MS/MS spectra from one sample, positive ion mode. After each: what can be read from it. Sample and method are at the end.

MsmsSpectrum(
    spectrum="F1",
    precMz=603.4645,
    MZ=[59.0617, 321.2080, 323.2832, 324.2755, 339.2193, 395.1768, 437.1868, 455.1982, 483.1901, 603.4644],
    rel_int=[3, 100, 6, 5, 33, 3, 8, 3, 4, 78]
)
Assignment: Not annotated. tR 2.5 min.

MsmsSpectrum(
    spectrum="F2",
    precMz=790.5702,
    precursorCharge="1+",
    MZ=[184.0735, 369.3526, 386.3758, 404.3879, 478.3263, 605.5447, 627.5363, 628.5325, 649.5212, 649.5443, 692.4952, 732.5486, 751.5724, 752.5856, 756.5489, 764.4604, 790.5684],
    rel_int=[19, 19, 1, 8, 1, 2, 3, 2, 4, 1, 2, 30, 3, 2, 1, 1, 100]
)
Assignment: [M+H]+ of PC O-38:7, C46H80NO7P (rule-based lipid annotation). tR 6.0 min.
Fragment ions: m/z 184.0735 C5H15NO4P+; m/z 369.3526 C27H45+; m/z 404.3879 C27H50NO+; m/z 627.5363 C41H71O4+ (C5H10NO3P lost); m/z 628.5325 C40H70NO4+ (C6H11O3P lost); m/z 649.5212 C43H69O4+ (C3H12NO3P lost); m/z 732.5486 C44H77O6P+•; m/z 790.5684 C46H81NO7P+ precursor

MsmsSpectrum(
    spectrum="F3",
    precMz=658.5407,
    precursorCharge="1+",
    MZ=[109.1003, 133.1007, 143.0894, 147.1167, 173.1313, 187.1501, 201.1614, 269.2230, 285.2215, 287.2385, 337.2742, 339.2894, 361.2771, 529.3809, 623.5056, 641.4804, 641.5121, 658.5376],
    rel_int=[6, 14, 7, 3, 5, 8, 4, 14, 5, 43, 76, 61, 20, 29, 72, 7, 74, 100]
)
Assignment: The ion is C41H72NO5+. tR 7.3 min.
Fragment ions: m/z 109.1003 C8H13+; m/z 133.1007 C10H13+; m/z 147.1167 C11H15+; m/z 285.2215 C20H29O+; m/z 287.2385 C20H31O+; m/z 337.2742 C21H37O3+; m/z 339.2894 C21H39O3+; m/z 361.2771 C26H35N+•; m/z 623.5056 C41H67O4+ (H2O + NH3 lost); m/z 641.5121 C41H69O5+ (NH3 lost); m/z 658.5376 C41H72NO5+ precursor

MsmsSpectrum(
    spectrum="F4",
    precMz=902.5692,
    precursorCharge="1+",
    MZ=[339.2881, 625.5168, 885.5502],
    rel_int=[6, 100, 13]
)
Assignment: phosphatidylinositol; PI 38:5; C47H81O13P; [M+NH4]+. Only the total of carbons and double bonds is known. tR 5.4 min.
Fragment ions: m/z 339.2881 C21H39O3+; m/z 885.5502 C47H82O13P+ (NH3 lost)

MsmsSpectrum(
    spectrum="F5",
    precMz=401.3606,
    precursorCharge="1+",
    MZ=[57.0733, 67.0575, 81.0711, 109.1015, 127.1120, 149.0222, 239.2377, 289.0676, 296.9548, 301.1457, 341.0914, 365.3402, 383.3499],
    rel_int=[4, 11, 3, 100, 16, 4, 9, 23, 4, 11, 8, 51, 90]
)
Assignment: Ion C24H49O4+, likely [M+H]+ of C24H48O4; structure open. tR 3.7 min.
Fragment ions: m/z 109.1015 C8H13+; m/z 127.1120 C8H15O+; m/z 239.2377 C16H31O+ (C8H18O3 lost); m/z 365.3402 C24H45O2+ (2 H2O lost); m/z 383.3499 C24H47O3+ (H2O lost)

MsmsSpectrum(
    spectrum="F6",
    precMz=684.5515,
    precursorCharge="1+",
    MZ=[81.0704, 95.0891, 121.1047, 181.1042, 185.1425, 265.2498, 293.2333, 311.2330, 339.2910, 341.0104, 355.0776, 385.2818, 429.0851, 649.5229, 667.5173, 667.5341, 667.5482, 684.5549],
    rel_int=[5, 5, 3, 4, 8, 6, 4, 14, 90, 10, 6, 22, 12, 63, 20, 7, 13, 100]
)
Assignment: The ion is C43H74NO5+. tR 7.6 min.
Fragment ions: m/z 81.0704 C6H9+; m/z 339.2910 C21H39O3+; m/z 649.5229 C43H69O4+ (H2O + NH3 lost); m/z 684.5549 C43H74NO5+ precursor

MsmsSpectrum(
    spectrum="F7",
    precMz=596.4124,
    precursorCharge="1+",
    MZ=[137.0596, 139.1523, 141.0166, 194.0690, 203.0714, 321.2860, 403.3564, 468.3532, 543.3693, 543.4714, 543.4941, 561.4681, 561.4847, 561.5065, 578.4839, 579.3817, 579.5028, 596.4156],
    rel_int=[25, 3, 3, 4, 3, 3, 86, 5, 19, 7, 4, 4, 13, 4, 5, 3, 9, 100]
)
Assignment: Ion C33H58NO8+, likely [M+NH4]+ of C33H54O8; structure open. tR 2.9 min.
Fragment ions: m/z 137.0596 C8H9O2+; m/z 403.3564 C27H47O2+ (C6H11NO6 lost); m/z 468.3532 C23H50NO8+ (C10H8 lost); m/z 543.3693 C33H51O6+ (2 H2O + NH3 lost); m/z 596.4156 C33H58NO8+ precursor

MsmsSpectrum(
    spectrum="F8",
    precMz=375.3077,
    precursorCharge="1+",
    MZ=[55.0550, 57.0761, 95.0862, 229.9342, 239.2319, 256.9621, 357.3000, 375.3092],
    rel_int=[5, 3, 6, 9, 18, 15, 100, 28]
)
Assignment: Ion C21H43O5+, likely [M+H]+ of C21H42O5; structure open. tR 2.6 min.
Chance of each structure for C21H42O5 [M+H]+: [3-hydroxy-2,2-bis(hydroxymethyl)propyl] hexadecanoate, CCCCCCCCCCCCCCCC(=O)OCC(CO)(CO)CO: 19%; other: 81%
Fragment ions: m/z 55.0550 C4H7+; m/z 95.0862 C7H11+; m/z 357.3000 C21H41O4+ (H2O lost); m/z 375.3092 C21H43O5+ precursor

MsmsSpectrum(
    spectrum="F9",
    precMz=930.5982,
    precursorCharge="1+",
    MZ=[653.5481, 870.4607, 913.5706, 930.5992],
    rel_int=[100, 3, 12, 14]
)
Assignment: Lipid: PI 40:5 (C49H85O13P, [M+NH4]+). tR 6.0 min.

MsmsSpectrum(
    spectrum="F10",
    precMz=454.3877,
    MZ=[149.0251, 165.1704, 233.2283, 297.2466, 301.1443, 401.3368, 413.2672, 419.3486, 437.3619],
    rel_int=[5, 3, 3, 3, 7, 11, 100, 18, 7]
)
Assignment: Unassigned. tR 3.6 min.

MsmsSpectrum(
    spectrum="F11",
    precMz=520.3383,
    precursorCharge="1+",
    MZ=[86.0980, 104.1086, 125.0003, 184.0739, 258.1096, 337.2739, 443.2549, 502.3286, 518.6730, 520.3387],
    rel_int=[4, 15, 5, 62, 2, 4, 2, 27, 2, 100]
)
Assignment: The ion is C26H51NO7P+. tR 1.3 min.
Fragment ions: m/z 125.0003 C2H6O4P+; m/z 184.0739 C5H15NO4P+; m/z 337.2739 C21H37O3+ (C5H14NO4P lost); m/z 502.3286 C26H49NO6P+ (H2O lost); m/z 520.3387 C26H51NO7P+ precursor

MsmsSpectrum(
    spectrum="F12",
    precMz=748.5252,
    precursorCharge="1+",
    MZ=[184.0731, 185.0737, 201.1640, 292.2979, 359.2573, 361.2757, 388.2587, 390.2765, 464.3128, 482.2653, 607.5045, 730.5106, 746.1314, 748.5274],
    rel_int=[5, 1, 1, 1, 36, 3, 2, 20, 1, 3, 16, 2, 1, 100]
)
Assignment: The ion is C43H75NO7P+. tR 6.4 min.
Fragment ions: m/z 184.0731 C5H15NO4P+; m/z 359.2573 C23H35O3+; m/z 390.2765 C20H41NO4P+; m/z 482.2653 C25H41NO6P+; m/z 748.5274 C43H75NO7P+ precursor

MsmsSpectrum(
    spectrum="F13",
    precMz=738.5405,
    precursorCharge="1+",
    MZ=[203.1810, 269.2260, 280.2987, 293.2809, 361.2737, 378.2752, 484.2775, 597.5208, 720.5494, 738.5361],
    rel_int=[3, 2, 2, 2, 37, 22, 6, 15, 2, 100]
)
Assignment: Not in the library, but it fragments like PE O-36:5 offset by +14.0157 = +CH2. (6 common, 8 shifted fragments) Formula C42H76NO7P, [M+H]+. Reads as one more CH2 (methylated form or homolog). The scaffold is a hypothesis. tR 7.0 min.
Fragment ions: m/z 269.2260 C20H29+; m/z 280.2987 C19H38N+; m/z 361.2737 C23H37O3+; m/z 378.2752 C19H41NO4P+; m/z 597.5208 C40H69O3+ (C2H8NO4P lost); m/z 738.5361 C42H77NO7P+ precursor

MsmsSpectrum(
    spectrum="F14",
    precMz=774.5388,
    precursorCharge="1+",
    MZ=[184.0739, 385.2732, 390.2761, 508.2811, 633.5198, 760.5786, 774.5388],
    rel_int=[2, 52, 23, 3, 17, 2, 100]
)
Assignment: Ion C45H77NO7P+, likely [M+H]+ of C45H76NO7P; structure open. tR 6.7 min.
Fragment ions: m/z 184.0739 C5H15NO4P+; m/z 390.2761 C20H41NO4P+; m/z 508.2811 C27H43NO6P+; m/z 774.5388 C45H77NO7P+ precursor

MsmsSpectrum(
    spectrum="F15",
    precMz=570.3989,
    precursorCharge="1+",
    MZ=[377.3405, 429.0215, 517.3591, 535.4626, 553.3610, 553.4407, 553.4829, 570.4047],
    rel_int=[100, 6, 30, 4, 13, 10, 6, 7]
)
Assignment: The ion is C31H56NO8+. tR 3.1 min.
Fragment ions: m/z 377.3405 C25H45O2+ (C6H11NO6 lost); m/z 570.4047 C31H56NO8+ precursor

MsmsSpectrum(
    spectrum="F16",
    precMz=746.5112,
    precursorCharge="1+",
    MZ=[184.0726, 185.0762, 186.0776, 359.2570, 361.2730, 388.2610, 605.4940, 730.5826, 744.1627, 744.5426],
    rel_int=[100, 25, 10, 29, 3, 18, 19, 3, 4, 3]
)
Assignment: Level 4: C43H73NO7P+. tR 6.0 min.
Fragment ions: m/z 184.0726 C5H15NO4P+; m/z 359.2570 C23H35O3+; m/z 388.2610 C20H39NO4P+; m/z 605.4940 C41H65O3+ (C2H8NO4P lost)

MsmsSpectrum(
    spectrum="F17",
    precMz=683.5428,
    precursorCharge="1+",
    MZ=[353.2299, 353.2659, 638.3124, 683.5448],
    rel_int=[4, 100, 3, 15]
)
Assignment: The ion is C38H76NaO8+. tR 2.8 min.
Fragment ions: m/z 353.2659 C19H38NaO4+; m/z 683.5448 C38H76NaO8+ precursor

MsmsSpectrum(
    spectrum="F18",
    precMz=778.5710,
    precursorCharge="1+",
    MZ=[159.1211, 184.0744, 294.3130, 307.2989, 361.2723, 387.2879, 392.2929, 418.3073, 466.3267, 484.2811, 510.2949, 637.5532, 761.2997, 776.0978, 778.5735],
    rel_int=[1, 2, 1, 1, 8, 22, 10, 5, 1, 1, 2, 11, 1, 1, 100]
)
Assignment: The ion is C45H81NO7P+. tR 7.4 min.
Fragment ions: m/z 184.0744 C5H15NO4P+; m/z 307.2989 C21H39O+; m/z 361.2723 C23H37O3+; m/z 387.2879 C25H39O3+; m/z 418.3073 C22H45NO4P+; m/z 466.3267 C23H49NO6P+; m/z 484.2811 C25H43NO6P+; m/z 510.2949 C27H45NO6P+; m/z 778.5735 C45H81NO7P+ precursor

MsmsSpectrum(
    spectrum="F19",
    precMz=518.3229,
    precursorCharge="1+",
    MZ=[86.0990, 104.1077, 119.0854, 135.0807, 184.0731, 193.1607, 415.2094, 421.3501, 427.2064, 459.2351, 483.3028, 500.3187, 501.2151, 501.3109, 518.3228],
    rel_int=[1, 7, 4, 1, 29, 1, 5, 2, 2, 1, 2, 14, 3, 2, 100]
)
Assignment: Level 3: LPC 18:3 | C26H48NO7P | [M+H]+. The chain is known only by its carbons and double bonds. tR 1.1 min.
Fragment ions: m/z 104.1077 C5H14NO+; m/z 119.0854 C9H11+; m/z 184.0731 C5H15NO4P+; m/z 415.2094 C20H34NO6P+•; m/z 518.3228 C26H49NO7P+ precursor

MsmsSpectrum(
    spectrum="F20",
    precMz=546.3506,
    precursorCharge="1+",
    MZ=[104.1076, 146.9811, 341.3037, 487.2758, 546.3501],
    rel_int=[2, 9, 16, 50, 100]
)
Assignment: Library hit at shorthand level: LPC 18:0 | C26H54NO7P | [M+Na]+. tR 2.3 min.
Fragment ions: m/z 104.1076 C5H14NO+; m/z 146.9811 C2H5NaO4P+; m/z 341.3037 C21H41O3+; m/z 546.3501 C26H54NNaO7P+ precursor

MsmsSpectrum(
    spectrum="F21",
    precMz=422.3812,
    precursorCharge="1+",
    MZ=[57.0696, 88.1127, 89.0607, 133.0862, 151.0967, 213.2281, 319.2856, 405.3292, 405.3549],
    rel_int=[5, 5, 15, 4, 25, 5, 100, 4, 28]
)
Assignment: Ion C23H52NO5+, likely [M+NH4]+ of C23H48O5; structure open. tR 2.9 min.
Fragment ions: m/z 57.0696 C4H9+; m/z 151.0967 C6H15O4+; m/z 319.2856 C18H39O4+ (C5H13NO lost); m/z 405.3549 C23H49O5+ (NH3 lost)

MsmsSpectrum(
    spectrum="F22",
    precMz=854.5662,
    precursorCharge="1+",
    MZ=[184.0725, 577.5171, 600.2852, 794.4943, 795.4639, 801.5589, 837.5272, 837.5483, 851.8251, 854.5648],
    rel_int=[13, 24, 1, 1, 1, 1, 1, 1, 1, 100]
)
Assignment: Fragments are those of a phosphatidylcholine. Mass fits PC 42:10, C50H80NO8P, as [M+H]+. tR 5.8 min.
Fragment ions: m/z 184.0725 C5H15NO4P+; m/z 577.5171 C37H69O4+; m/z 837.5483 C50H78O8P+ (NH3 lost); m/z 854.5648 C50H81NO8P+ precursor

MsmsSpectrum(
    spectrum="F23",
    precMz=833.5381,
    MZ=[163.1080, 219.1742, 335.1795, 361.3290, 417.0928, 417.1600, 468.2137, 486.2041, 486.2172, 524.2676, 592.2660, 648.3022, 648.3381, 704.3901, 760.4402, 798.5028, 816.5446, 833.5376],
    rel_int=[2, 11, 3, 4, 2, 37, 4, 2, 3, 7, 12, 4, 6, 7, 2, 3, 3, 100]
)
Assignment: Unknown. tR 4.7 min.

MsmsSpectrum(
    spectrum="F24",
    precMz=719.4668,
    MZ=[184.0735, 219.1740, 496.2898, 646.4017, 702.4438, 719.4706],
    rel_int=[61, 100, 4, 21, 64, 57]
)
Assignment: Unknown. tR 5.2 min.

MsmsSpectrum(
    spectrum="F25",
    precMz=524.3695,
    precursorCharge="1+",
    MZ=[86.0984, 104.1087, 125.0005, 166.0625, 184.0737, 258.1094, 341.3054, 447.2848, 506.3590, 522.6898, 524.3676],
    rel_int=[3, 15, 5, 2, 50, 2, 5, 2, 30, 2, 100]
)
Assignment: C26H54NO7P, seen as [M+H]+: LPC 18:0. tR 2.4 min.
Fragment ions: m/z 125.0005 C2H6O4P+; m/z 166.0625 C5H13NO3P+; m/z 184.0737 C5H15NO4P+; m/z 258.1094 C8H21NO6P+; m/z 341.3054 C21H41O3+ (C5H14NO4P lost); m/z 447.2848 C23H44O6P+ (C3H11NO lost); m/z 506.3590 C26H53NO6P+ (H2O lost); m/z 524.3676 C26H55NO7P+ precursor

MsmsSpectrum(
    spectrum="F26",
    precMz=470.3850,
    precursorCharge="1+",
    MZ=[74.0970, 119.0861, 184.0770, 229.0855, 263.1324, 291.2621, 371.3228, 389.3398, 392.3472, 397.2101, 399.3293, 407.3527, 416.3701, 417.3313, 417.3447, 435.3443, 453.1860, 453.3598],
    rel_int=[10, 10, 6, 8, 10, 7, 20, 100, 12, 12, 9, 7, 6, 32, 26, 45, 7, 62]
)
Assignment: The ion is C27H52NO5+. tR 1.1 min.
Fragment ions: m/z 119.0861 C9H11+; m/z 389.3398 C26H45O2+ (CH7NO3 lost); m/z 407.3527 C26H47O3+ (CH5NO2 lost); m/z 435.3443 C27H47O4+ (H2O + NH3 lost); m/z 453.3598 C27H49O5+ (NH3 lost)

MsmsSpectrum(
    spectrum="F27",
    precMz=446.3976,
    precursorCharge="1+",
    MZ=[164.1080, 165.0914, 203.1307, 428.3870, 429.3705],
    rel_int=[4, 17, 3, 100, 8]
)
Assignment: Best ion formula, uncertain: C29H52NO2+. tR 5.1 min.
Fragment ions: m/z 165.0914 C10H13O2+; m/z 428.3870 C29H50NO+ (H2O lost); m/z 429.3705 C29H49O2+ (NH3 lost)

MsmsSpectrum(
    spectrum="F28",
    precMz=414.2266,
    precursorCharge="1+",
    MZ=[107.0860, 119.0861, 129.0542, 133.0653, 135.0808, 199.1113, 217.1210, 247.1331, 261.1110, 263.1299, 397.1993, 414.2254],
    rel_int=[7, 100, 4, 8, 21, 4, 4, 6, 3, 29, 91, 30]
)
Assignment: The ion is C24H32NO5+. tR 0.9 min.
Fragment ions: m/z 107.0860 C8H11+; m/z 119.0861 C9H11+; m/z 129.0542 C6H9O3+; m/z 133.0653 C9H9O+; m/z 135.0808 C9H11O+; m/z 199.1113 C14H15O+; m/z 247.1331 C15H19O3+ (C9H13NO2 lost); m/z 263.1299 C18H17NO+•; m/z 397.1993 C24H29O5+ (NH3 lost); m/z 414.2254 C24H32NO5+ precursor

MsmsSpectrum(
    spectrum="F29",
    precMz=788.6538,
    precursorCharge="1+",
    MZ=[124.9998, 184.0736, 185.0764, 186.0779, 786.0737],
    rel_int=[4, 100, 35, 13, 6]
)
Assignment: [M+H]+ of PC O-37:1, C45H90NO7P (rule-based lipid annotation). tR 6.9 min.
Fragment ions: m/z 184.0736 C5H15NO4P+

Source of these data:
Organism: Homo sapiens
Study design: Plasma lipidomics of patients with metabolic syndrome across several clinic visits, compared with control subjects. Pooled plasma, experiment pools and lipid standards serve as quality controls.
Clinical group: metabolic syndrome
Time: visit 3
Material: plasma
Study: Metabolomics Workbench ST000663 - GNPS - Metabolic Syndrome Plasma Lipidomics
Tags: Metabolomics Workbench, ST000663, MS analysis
